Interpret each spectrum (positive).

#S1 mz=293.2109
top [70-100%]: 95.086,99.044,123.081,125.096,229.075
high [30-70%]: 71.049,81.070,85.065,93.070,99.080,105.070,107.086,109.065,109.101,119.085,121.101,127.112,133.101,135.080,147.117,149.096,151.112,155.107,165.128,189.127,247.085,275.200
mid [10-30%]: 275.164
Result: Ion formula C18H29O3+; adduct and structure open. Confidence 1.00. Observed at 182 s.

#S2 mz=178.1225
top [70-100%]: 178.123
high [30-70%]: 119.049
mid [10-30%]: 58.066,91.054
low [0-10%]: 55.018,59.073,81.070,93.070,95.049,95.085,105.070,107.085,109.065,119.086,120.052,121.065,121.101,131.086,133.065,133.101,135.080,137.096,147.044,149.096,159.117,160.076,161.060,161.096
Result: Ion formula C11H16NO+; adduct and structure open. Confidence 1.00. Observed at 184 s.
Possible structures for C11H16NO [M]+ (probability): 16% (2-formylphenyl)methyl-trimethylazanium, C[N+](C)(C)Cc1ccccc1C=O | 9% trimethyl(phenacyl)azanium, C[N+](C)(C)CC(=O)c1ccccc1 | 6% (3-formylphenyl)methyl-trimethylazanium, C[N+](C)(C)Cc1cccc(C=O)c1 | 69% not listed

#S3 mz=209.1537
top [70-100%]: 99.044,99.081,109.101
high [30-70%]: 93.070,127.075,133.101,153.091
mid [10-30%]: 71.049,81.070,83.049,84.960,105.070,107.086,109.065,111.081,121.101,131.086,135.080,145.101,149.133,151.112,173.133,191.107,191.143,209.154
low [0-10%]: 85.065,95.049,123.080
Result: Ion formula C13H21O2+; adduct and structure open. Confidence 1.00. Observed at 185 s.

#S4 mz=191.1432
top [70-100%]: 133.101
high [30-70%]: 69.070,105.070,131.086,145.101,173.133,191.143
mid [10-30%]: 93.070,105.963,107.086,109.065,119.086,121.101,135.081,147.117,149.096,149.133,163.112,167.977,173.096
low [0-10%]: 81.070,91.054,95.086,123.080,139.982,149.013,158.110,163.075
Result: Ion formula C13H19O+; adduct and structure open. Confidence 1.00. Observed at 185 s.

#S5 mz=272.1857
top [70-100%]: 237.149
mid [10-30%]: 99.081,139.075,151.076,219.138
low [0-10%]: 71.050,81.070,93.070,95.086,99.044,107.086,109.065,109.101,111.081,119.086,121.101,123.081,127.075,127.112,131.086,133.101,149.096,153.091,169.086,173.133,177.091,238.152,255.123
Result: Likely formula C14H22O4 ([M+NH4]+, ion C14H26NO4+). Confidence 0.98. Observed at 186 s.
Possible structures for C14H22O4 [M+NH4]+ (probability): 15% tetradecane-2,5,8,11-tetrone, CCCC(=O)CCC(=O)CCC(=O)CCC(C)=O | 85% not listed

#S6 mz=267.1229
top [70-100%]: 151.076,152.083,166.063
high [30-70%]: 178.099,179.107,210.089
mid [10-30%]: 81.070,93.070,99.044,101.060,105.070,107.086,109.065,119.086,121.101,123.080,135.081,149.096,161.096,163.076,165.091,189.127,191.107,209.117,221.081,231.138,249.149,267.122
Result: Ion formula C14H19O5+; adduct and structure open. Confidence 0.97. Observed at 187 s.

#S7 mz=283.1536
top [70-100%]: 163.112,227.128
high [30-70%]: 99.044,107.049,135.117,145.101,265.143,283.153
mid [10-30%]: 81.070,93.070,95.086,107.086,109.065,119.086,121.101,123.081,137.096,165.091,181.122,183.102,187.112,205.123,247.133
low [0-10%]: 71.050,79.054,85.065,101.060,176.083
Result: Ion formula C15H23O5+; adduct and structure open. Another ion of the same compound would help confirm this. Confidence 0.97. Observed at 188 s.

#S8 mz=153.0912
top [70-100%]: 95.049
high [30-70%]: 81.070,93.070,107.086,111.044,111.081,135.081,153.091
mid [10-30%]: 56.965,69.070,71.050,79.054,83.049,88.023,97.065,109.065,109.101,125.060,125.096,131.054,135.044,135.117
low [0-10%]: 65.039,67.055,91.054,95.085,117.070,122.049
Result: Ion formula C9H13O2+; adduct and structure open. Confidence 1.00. Observed at 191 s.

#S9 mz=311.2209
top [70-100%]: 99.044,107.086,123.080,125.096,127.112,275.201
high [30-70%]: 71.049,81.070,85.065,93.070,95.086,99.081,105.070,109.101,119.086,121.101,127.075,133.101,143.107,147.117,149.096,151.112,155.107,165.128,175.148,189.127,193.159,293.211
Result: Ion formula C18H31O4+; adduct and structure open. Confidence 1.00. Observed at 192 s.

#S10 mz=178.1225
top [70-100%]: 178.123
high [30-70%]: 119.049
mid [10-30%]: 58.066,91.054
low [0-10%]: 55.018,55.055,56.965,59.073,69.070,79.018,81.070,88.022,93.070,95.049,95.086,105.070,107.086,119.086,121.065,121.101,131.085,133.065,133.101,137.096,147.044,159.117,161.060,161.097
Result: Ion formula C11H16NO+; adduct and structure open. Confidence 1.00. Observed at 195 s.
Possible structures for C11H16NO [M]+ (probability): 16% (2-formylphenyl)methyl-trimethylazanium, C[N+](C)(C)Cc1ccccc1C=O | 9% trimethyl(phenacyl)azanium, C[N+](C)(C)CC(=O)c1ccccc1 | 6% (3-formylphenyl)methyl-trimethylazanium, C[N+](C)(C)Cc1cccc(C=O)c1 | 69% not listed

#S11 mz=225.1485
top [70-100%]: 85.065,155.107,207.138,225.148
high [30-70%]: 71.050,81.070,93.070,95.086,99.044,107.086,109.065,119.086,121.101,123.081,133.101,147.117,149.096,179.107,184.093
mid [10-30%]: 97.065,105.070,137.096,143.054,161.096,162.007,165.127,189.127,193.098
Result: Ion formula C13H21O3+; adduct and structure open. Confidence 1.00. Observed at 196 s.

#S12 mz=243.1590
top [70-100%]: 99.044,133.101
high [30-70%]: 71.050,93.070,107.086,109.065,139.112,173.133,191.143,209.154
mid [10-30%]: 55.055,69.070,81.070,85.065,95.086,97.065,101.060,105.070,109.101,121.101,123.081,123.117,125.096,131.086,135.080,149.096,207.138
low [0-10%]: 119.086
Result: Likely formula C13H22O4 ([M+H]+, ion C13H23O4+). Confidence 0.89. Observed at 197 s.

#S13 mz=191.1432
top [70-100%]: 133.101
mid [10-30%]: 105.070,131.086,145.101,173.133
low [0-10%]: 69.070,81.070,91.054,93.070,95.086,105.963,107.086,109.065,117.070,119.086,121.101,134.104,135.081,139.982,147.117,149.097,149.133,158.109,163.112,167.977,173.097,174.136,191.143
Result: Ion formula C13H19O+; adduct and structure open. Confidence 1.00. Observed at 197 s.

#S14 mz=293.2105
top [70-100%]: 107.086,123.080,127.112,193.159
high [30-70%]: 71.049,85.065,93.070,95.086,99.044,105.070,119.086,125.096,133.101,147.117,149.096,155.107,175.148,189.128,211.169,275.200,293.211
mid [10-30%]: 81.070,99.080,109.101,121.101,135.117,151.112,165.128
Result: Ion formula C18H29O3+; adduct and structure open. Confidence 1.00. Observed at 200 s.

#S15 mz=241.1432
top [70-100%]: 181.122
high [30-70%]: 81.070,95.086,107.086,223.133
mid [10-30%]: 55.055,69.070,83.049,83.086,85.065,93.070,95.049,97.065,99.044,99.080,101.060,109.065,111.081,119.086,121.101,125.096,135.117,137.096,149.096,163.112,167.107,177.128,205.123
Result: Likely formula C13H20O4 ([M+H]+, ion C13H21O4+). Confidence 0.73. Observed at 201 s.

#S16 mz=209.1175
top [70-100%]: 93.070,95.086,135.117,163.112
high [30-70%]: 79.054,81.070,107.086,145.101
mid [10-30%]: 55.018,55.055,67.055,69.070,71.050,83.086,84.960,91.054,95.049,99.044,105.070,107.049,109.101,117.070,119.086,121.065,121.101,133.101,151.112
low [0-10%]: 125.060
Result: Ion formula C12H17O3+; adduct and structure open. Confidence 1.00. Observed at 201 s.

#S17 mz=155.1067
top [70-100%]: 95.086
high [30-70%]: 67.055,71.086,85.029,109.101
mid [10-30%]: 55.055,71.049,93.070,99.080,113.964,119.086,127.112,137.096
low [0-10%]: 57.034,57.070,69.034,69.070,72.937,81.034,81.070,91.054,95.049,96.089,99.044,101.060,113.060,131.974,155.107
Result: Ion formula C9H15O2+; adduct and structure open. Confidence 1.00. Observed at 205 s.

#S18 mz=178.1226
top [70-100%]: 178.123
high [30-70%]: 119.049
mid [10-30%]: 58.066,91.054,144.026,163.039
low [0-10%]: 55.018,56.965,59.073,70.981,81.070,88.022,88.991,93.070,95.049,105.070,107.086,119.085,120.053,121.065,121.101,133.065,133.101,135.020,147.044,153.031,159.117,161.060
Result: Ion formula C11H16NO+; adduct and structure open. Confidence 1.00. Observed at 206 s.
Possible structures for C11H16NO [M]+ (probability): 16% (2-formylphenyl)methyl-trimethylazanium, C[N+](C)(C)Cc1ccccc1C=O | 9% trimethyl(phenacyl)azanium, C[N+](C)(C)CC(=O)c1ccccc1 | 6% (3-formylphenyl)methyl-trimethylazanium, C[N+](C)(C)Cc1cccc(C=O)c1 | 69% not listed

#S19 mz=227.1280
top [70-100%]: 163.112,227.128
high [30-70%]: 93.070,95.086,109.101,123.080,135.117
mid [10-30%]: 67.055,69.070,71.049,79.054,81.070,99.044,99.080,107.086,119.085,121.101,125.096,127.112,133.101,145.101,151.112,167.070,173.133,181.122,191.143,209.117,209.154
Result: Ion formula C12H19O4+; adduct and structure open. Confidence 1.00. Observed at 207 s.

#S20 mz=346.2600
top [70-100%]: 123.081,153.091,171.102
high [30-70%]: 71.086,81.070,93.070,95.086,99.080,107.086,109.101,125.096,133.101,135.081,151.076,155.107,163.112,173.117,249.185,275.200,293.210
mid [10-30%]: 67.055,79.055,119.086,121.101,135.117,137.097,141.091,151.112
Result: Likely formula C18H32O5 ([M+NH4]+, ion C18H36NO5+). Confidence 0.98. Observed at 213 s.

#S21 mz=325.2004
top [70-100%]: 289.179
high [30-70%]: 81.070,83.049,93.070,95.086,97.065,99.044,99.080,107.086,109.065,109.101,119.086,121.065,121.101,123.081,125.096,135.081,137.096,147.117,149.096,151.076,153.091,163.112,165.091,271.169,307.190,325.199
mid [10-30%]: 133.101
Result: Ion formula C18H29O5+; adduct and structure open. Confidence 1.00. Observed at 214 s.

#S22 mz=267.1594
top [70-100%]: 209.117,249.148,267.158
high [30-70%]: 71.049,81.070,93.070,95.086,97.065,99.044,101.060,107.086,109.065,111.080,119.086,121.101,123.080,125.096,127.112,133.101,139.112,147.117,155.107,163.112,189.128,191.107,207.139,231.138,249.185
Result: Ion formula C15H23O4+; adduct and structure open. Confidence 1.00. Observed at 216 s.

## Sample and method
Organism or sample type: Homo sapiens
Acquired on: Q Exactive
Material: nasal cavity
Extract: ethanol-water (9:1)
Clinical group: healthy
Method: C18 positive ESI, Q Exactive
Project: Amerindians UrbanizationGradient
